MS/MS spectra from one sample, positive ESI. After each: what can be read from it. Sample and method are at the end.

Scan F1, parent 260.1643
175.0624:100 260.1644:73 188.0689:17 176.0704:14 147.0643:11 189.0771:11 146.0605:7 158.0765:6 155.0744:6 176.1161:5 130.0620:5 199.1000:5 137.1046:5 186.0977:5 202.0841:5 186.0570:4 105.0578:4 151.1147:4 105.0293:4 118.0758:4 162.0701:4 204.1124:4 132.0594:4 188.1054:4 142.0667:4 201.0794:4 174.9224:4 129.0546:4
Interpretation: Ion C16H22NO2+, likely [M+H]+ of C16H21NO2; structure open. Class: Quinolines and derivatives. Estimated probability 0.93. It comes off at 10.2 min.
Chance of each structure for C16H21NO2 [M+H]+: 0.22 2-heptyl-3-hydroxy-4(1H)-Quinolone, CCCCCCCc1nc2ccccc2c(O)c1O; 0.78 something else
Annotated peaks: m/z 146.0605 C9H8NO+ (loss of C7H14O); m/z 175.0624 C10H9NO2+•; m/z 176.0704 C10H10NO2+ (loss of C6H12); m/z 189.0771 C11H11NO2+•; m/z 260.1644 C16H22NO2+ precursor

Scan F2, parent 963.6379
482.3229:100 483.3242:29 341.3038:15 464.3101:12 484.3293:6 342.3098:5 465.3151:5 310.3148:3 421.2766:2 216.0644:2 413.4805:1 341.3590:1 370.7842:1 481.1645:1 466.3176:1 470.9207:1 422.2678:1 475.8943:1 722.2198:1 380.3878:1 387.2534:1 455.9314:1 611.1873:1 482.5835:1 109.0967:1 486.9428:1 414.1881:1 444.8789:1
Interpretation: Ion formula C46H97N2O14P2+; adduct and structure open. Class: Glycerophospholipids. Estimated probability 0.95. It comes off at 6.8 min.
Annotated peaks: m/z 341.3038 C21H41O3+

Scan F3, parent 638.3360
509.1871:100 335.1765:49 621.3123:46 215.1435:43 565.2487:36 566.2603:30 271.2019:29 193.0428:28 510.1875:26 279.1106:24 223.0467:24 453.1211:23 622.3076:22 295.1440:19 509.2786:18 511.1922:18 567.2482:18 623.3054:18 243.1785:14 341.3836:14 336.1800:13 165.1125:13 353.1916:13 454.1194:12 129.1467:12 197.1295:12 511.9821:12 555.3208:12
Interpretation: Ion formula C33H54NO7P2+; adduct and structure open. Another ion of the same compound would help confirm this. Estimated probability 0.90. It comes off at 9.0 min.
Annotated peaks: m/z 165.1125 C7H17O4+; m/z 197.1295 C8H22O3P+; m/z 215.1435 C15H19O+; m/z 279.1106 C8H25O6P2+; m/z 295.1440 C16H24O3P+; m/z 453.1211 C21H27O7P2+ (loss of C12H27N); m/z 454.1194 C20H26NO7P2+ (loss of C13H28); m/z 509.1871 C25H35O7P2+ (loss of C8H19N); m/z 565.2487 C29H43O7P2+ (loss of C4H11N); m/z 567.2482 C28H43NO7P2+•; m/z 621.3123 C33H51O7P2+ (loss of NH3); m/z 622.3076 C32H50NO7P2+ (loss of CH4)

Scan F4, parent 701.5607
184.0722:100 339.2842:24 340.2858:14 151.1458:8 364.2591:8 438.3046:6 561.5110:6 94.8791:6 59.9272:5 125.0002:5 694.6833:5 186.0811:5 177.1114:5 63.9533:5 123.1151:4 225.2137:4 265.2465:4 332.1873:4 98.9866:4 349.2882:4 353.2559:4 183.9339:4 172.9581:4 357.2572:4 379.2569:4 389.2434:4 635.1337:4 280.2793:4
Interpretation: [M+H]+ of SM 34:2;O2, C39H77N2O6P (rule-based lipid annotation). It comes off at 7.4 min.
Annotated peaks: m/z 125.0002 C2H6O4P+; m/z 184.0722 C5H15NO4P+; m/z 340.2858 C20H38NO3+; m/z 353.2559 C16H38N2O4P+; m/z 364.2591 C18H39NO4P+; m/z 389.2434 C20H38O5P+

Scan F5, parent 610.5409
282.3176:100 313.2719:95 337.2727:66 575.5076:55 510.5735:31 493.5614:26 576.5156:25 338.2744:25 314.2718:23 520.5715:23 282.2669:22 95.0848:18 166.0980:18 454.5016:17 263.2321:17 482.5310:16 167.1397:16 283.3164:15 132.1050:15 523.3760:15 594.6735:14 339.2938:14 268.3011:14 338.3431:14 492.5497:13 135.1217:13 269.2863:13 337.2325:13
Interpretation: diacylglycerol; DG 16:0_18:2; C37H68O5; [M+NH4]+. It comes off at 11.7 min.
Annotated peaks: m/z 95.0848 C7H11+; m/z 166.0980 C10H14O2+•; m/z 268.3011 C18H38N+; m/z 313.2719 C19H37O3+; m/z 337.2727 C21H37O3+; m/z 338.3431 C22H44NO+; m/z 482.5310 C32H68NO+ (loss of C5H4O4); m/z 492.5497 C34H70N+ (loss of C3H2O5)

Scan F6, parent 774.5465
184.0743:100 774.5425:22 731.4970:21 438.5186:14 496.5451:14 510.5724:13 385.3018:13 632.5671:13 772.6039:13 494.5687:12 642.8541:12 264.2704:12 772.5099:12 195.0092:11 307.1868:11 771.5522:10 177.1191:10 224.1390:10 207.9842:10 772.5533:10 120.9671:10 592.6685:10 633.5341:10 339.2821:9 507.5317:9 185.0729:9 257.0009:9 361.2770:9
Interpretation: The ion is best explained as C45H77NO7P+. It comes off at 9.9 min.
Annotated peaks: m/z 496.5451 C33H70NO+; m/z 633.5341 C40H74O3P+ (loss of C5H3NO4); m/z 731.4970 C43H72O7P+ (loss of C2H5N); m/z 774.5425 C45H77NO7P+ precursor

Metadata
Organism listed for the study: Pseudomonas aeruginosa group
MS platform: maXis
Material: sputum culture in artificial CF medium
Setting: pH 8
Health: cystic fibrosis
Data set: WinCF pH Experiments
Repository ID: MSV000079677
